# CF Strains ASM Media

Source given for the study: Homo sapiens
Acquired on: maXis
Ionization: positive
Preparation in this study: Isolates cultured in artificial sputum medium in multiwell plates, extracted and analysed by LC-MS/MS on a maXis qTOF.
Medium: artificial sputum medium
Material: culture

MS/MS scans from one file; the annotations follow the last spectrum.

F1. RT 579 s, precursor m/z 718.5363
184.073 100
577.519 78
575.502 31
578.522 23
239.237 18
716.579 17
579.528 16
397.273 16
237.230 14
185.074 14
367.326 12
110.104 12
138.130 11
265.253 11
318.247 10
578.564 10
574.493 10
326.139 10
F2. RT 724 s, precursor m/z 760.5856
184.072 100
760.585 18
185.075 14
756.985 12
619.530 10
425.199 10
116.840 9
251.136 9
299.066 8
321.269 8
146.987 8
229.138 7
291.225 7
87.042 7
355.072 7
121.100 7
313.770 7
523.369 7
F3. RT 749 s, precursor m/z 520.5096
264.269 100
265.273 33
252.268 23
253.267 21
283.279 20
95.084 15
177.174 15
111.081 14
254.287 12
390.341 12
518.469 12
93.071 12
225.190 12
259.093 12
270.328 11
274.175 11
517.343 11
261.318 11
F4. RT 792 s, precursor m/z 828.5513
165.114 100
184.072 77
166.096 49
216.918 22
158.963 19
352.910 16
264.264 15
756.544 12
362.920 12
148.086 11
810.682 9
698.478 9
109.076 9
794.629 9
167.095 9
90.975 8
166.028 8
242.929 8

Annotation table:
F1 (718.5363): The ion is C39H77NO8P+. Class: Glycerophospholipids.
Peak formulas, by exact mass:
- 184.073 C5H15NO4P+
- 239.237 C16H31O+
- 265.253 C18H33O+
- 397.273 C19H42O6P+
- 574.493 C33H69NO4P+ (loss of C6H8O4)
- 575.502 C37H67O4+ (loss of C2H10NO4P)
- 577.519 C37H69O4+ (loss of C2H8NO4P)
F2 (760.5856): PC 34:1, C42H82NO8P, [M+H]+; phosphatidylcholine by its class-specific fragments. Only the total of carbons and double bonds is known.
Peak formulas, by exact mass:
- 121.100 C9H13+
- 184.072 C5H15NO4P+
- 299.066 C13H16O6P+
- 619.530 C39H71O5+ (loss of C3H12NO3P)
- 760.585 precursor
F3 (520.5096): Fragments are those of a ceramide. Mass fits Cer 18:1;O2/16:0, C34H67NO3, as [M+H-H2O]+. Double-bond positions are not determined.
Peak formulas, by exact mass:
- 93.071 C7H9+
- 111.081 C7H11O+
- 252.268 C17H34N+
- 264.269 C18H34N+
F4 (828.5513): Level 3: PC 40:9 | C48H78NO8P | [M+H]+.
Peak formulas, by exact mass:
- 184.072 C5H15NO4P+
